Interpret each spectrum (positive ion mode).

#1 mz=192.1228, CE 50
45.0335, 25 C2H5O+; 57.9861, 10; 58.0652, 13 C3H8N+; 60.0807, 29 C3H10N+; 140.1001, 8; 146.1178, 16 C7H16NO2+ (loss of CH2O2); 155.9122, 9; 192.1231, 100 precursor
The ion is C8H18NO4+. RT = 319 s

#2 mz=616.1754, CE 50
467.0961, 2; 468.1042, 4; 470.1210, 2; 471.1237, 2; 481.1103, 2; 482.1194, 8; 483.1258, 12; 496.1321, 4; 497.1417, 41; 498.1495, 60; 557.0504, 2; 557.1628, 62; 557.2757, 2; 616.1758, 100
Not annotated. RT = 331 s

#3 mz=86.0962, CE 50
41.0385, 10 C3H5+ (loss of C2H7N); 42.0338, 2; 44.0494, 49 C2H6N+ (loss of C3H6); 56.0494, 2; 57.0573, 8; 58.0651, 4 C3H8N+ (loss of C2H4); 69.0698, 51 C5H9+ (loss of NH3); 86.0964, 100 precursor
The ion is C5H12N+. Possibly formed in the source. RT = 334 s

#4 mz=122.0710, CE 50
42.0338, 50 C2H4N+ (loss of C4H4N2); 54.0339, 11 C3H4N+ (loss of C3H4N2); 80.0496, 7 C5H6N+ (loss of CH2N2); 81.0446, 81 C4H5N2+ (loss of C2H3N); 122.0712, 100 precursor
The ion is C6H8N3+. RT = 339 s

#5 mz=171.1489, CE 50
46.0652, 71 C2H8N+; 55.0543, 20 C4H7+; 72.0444, 100 C3H6NO+ (loss of C6H13N); 83.0857, 24 C6H11+ (loss of C3H8N2O); 89.0709, 42 C3H9N2O+ (loss of C6H10); 167.1395, 18; 171.1500, 46 precursor
[M+H]+ of C9H18N2O: 3-Cyclohexyl-1,1-dimethylurea, CN(C)C(=O)NC1CCCCC1. Likely class: Organic carbonic acids and derivatives. RT = 339 s.
Candidates for C9H18N2O [M+H]+, with the chance of each: 3-Cyclohexyl-1,1-dimethylurea, CN(C)C(=O)NC1CCCCC1: 0.92; other: 0.08

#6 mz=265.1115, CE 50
81.0446, 15 C4H5N2+; 122.0712, 100 C6H8N3+; 144.0477, 25 C6H10NOS+
Thiamine, C12H17N4OS, [M]+, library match (level 2). SMILES Cc1ncc(C[n+]2csc(CCO)c2C)c(=N)[nH]1. Belongs to Organoheterocyclic compounds > Diazines. RT = 342 s

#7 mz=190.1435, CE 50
43.0180, 55 C2H3O+; 58.0653, 52 C3H8N+; 60.0809, 100 C3H10N+; 71.0492, 60 C4H7O+; 131.0706, 88 C6H11O3+ (loss of C3H9N); 190.1451, 79 precursor
Ion C9H20NO3+, likely [M+H]+ of C9H19NO3; structure open. RT = 345 s.
Candidates for C9H20NO3 [M]+, with the chance of each: (2,4-dimethoxy-4-oxobutyl)-trimethylazanium, COC(=O)CC(C[N+](C)(C)C)OC: 0.10; other: 0.90

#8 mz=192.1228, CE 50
45.0335, 30 C2H5O+; 60.0808, 40 C3H10N+; 71.0205, 11; 146.1183, 20 C7H16NO2+ (loss of CH2O2); 192.1239, 100 precursor
The ion is C8H18NO4+. RT = 347 s

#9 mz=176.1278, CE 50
41.0384, 2; 43.0178, 7 C2H3O+; 57.0334, 10 C3H5O+; 60.0807, 54 C3H10N+; 71.0491, 14 C4H7O+; 75.0440, 9 C3H7O2+; 85.0283, 77 C4H5O2+ (loss of C4H13NO); 117.0546, 34 C5H9O3+ (loss of C3H9N); 176.1281, 100 precursor
The ion is C8H18NO3+. RT = 349 s

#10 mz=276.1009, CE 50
58.0649, 20 C3H8N+; 58.9007, 4; 59.0729, 8; 60.0807, 11 C3H10N+; 125.0156, 4; 141.0119, 34 C5H5N2OS+; 185.0620, 6; 200.0851, 100 C8H14N3OS+ (loss of C2H4O3); 200.1078, 6; 244.0763, 12
Formula only (level 4): C10H17N3O4S, [M+H]+. RT = 350 s

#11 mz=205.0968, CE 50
74.0234, 3 C2H4NO2+; 85.0285, 6; 86.0319, 5; 115.0544, 3 C9H7+ (loss of C2H6N2O2); 117.0701, 3 C9H9+ (loss of C2H4N2O2); 118.0650, 49 C8H8N+ (loss of C3H5NO2); 130.0654, 4 C9H8N+ indolylmethyl (quinolinium); 132.0806, 13 C9H10N+ (loss of C2H3NO2); 142.0653, 7 C10H8N+ (loss of CH5NO2); 143.0732, 9; 144.0807, 25 C10H10N+ (loss of CH3NO2); 146.0600, 100 C9H8NO+ (loss of C2H5NO); 159.0918, 12 C10H11N2+ tryptophan immonium; 170.0599, 8 C11H8NO+ (loss of H2O + NH3); 188.0706, 70 C11H10NO2+ (loss of NH3); 188.0923, 2
Neutral formula C11H12N2O2 ([M+H]+); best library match Tryptophan, SMILES NC(Cc1c[nH]c2ccccc12)C(=O)O. A positional isomer or stereoisomer could give the same spectrum. (Organoheterocyclic compounds / Indoles and derivatives). RT = 351 s

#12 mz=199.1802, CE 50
74.0966, 100 C4H12N+; 76.0135, 29; 100.0762, 33 C5H10NO+ (loss of C6H13N); 125.8974, 25
Ion C11H23N2O+, likely [M+H]+ of C11H22N2O; structure open. Likely class: Organic carbonic acids and derivatives. RT = 352 s.
Candidates for C11H22N2O [M+H]+, with the chance of each: 3-cyclohexyl-1,1-diethylurea, CCN(CC)C(=O)NC1CCCCC1: 0.37; other: 0.63

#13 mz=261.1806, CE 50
65.9031, 11; 118.0865, 26 C5H12NO2+; 144.1015, 100 C7H14NO2+; 146.1881, 11
The ion is C12H25N2O4+. Likely class: Carboxylic acids and derivatives. RT = 352 s

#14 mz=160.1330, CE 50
55.0543, 87 C4H7+; 60.0808, 97 C3H10N+; 101.0598, 100 C5H9O2+ (loss of C3H9N); 160.1329, 100 precursor
The ion is C8H18NO2+. RT = 354 s

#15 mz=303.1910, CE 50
58.0652, 6 C3H8N+; 59.0731, 7; 61.0833, 3; 118.0861, 100 C5H12NO2+; 186.1117, 8 C9H16NO3+; 250.8623, 3; 281.0084, 3
The ion is C14H27N2O5+. RT = 356 s

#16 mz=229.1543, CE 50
58.0651, 8 C3H8N+; 59.0729, 2; 60.0807, 10 C3H10N+; 68.0495, 1; 70.0651, 45 C4H8N+; 96.0807, 2 C6H10N+; 114.0549, 5 C5H8NO2+; 114.0911, 2 C6H12NO+; 124.0757, 3 C7H10NO+; 142.0862, 37 C7H12NO2+ (loss of C4H9NO); 170.0809, 1; 229.1546, 100 precursor
The ion is C11H21N2O3+. Likely class: Carboxylic acids and derivatives. RT = 363 s

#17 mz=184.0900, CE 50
58.0651, 33 C3H8N+; 84.0807, 38 C5H10N+; 96.0805, 25 C6H10N+ (loss of C2H4N2S); 138.0248, 33 C6H6N2S+•; 142.0863, 54; 169.0667, 100 C7H11N3S+•; 175.0252, 18; 184.0917, 34 precursor
The ion is C8H14N3S+. RT = 367 s

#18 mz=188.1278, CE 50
58.0650, 83 C3H8N+; 114.0912, 16 C6H12NO+ (loss of C3H6O2); 170.1177, 4 C9H16NO2+ (loss of H2O); 188.1280, 100 precursor
The ion is C9H18NO3+. RT = 372 s

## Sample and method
Instrument: Thermo Orbitrap Exploris 240
Sample: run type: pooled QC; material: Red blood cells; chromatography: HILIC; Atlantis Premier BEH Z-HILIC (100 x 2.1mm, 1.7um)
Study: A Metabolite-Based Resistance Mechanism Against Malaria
